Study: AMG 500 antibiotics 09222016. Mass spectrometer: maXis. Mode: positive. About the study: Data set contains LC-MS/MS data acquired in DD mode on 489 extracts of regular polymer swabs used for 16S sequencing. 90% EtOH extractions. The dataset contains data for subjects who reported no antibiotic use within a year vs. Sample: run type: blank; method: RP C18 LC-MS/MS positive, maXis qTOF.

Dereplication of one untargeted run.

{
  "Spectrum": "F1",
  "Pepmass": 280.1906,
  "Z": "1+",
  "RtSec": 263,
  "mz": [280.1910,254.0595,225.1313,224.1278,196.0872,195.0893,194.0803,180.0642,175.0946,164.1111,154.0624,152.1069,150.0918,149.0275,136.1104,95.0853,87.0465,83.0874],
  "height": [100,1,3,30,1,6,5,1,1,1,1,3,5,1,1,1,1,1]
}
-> Ion C16H26NO3+, likely [M+H]+ of C16H25NO3; structure open.
Annotated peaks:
- 150.0918: C9H12NO+
- 152.1069: C9H14NO+
- 194.0803: C10H12NO3+ loss of C6H14
- 195.0893: C10H13NO3+•
- 224.1278: C12H18NO3+ loss of C4H8
- 280.1910: precursor

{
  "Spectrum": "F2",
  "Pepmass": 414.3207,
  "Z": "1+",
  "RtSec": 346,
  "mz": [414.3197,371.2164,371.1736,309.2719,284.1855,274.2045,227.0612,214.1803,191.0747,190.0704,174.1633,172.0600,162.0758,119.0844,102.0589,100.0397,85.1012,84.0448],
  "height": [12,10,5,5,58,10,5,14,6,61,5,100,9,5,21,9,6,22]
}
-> Ion C23H44NO5+, likely [M+H]+ of C23H43NO5; structure open.
Annotated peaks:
- 84.0448: C4H6NO+
- 85.1012: C6H13+
- 100.0397: C4H6NO2+
- 119.0844: C9H11+
- 162.0758: C6H12NO4+
- 172.0600: C7H10NO4+
- 190.0704: C7H12NO5+
- 214.1803: C12H24NO2+
- 284.1855: C15H26NO4+
- 414.3197: precursor

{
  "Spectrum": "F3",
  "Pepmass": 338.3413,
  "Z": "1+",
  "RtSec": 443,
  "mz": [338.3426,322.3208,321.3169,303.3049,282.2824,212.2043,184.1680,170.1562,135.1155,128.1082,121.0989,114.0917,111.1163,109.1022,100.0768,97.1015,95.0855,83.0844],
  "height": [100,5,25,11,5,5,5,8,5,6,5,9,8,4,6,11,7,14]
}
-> Ion C22H44NO+, likely [M+H]+ of C22H43NO; structure open. Likely class: Fatty Acyls.
Annotated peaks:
- 83.0844: C6H11+
- 95.0855: C7H11+
- 97.1015: C7H13+
- 111.1163: C8H15+
- 114.0917: C6H12NO+
- 303.3049: C22H39+ loss of H2O + NH3
- 321.3169: C22H41O+ loss of NH3
- 338.3426: precursor

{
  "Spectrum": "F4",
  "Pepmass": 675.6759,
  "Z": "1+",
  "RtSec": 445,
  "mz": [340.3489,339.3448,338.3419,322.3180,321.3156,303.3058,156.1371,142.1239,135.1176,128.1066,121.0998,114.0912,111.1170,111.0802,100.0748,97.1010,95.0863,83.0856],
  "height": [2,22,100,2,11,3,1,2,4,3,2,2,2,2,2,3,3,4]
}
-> The ion is C44H87N2O2+. Likely class: Fatty Acyls.
Annotated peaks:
- 83.0856: C6H11+
- 321.3156: C22H41O+
- 338.3419: C22H44NO+

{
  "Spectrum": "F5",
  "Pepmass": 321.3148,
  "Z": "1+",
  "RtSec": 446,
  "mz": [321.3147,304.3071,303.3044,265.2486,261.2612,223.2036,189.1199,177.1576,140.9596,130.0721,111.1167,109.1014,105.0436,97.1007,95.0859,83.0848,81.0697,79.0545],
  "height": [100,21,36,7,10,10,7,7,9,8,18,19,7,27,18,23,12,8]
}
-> The ion is C22H41O+.
Annotated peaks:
- 79.0545: C6H7+
- 81.0697: C6H9+
- 83.0848: C6H11+
- 95.0859: C7H11+
- 97.1007: C7H13+
- 109.1014: C8H13+
- 111.1167: C8H15+
- 303.3044: C22H39+ loss of H2O
- 321.3147: precursor

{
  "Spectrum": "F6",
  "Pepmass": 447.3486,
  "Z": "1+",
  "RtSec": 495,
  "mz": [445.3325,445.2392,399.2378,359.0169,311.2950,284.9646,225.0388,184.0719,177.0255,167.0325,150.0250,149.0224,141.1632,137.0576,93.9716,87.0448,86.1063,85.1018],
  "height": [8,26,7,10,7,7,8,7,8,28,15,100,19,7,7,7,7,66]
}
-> Ion C28H47O4+, likely [M+H]+ of C28H46O4; structure open. Likely class: Benzene and substituted derivatives.
Annotated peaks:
- 85.1018: C6H13+
- 87.0448: C4H7O2+
- 141.1632: C10H21+
- 149.0224: C8H5O3+
- 311.2950: C20H39O2+

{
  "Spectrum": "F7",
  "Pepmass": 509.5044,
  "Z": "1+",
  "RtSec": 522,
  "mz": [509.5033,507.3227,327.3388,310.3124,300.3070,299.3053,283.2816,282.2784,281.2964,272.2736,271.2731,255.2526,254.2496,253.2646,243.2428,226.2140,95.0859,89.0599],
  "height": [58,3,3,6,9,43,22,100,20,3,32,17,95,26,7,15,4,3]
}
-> Ion C32H65N2O2+, likely [M+H]+ of C32H64N2O2; structure open. Likely class: Fatty Acyls.
Annotated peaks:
- 95.0859: C7H11+
- 243.2428: C14H31N2O+
- 253.2646: C16H33N2+
- 271.2731: C16H35N2O+
- 281.2964: C18H37N2+
- 282.2784: C18H36NO+
- 299.3053: C18H39N2O+
- 509.5033: precursor
Possible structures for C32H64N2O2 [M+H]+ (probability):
- N-[2-(tetradecanoylamino)ethyl]hexadecanamide, CCCCCCCCCCCCCCCC(=O)NCCNC(=O)CCCCCCCCCCCCC 50%
- none of these 50%

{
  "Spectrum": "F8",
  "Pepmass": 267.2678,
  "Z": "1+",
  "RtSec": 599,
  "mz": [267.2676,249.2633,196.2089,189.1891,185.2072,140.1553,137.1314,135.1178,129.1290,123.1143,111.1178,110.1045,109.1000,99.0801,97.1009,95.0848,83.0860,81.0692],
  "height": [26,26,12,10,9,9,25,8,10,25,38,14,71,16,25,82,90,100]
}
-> The ion is C18H35O+.
Annotated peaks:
- 81.0692: C6H9+
- 83.0860: C6H11+
- 95.0848: C7H11+
- 97.1009: C7H13+
- 99.0801: C6H11O+
- 137.1314: C10H17+
- 267.2676: precursor
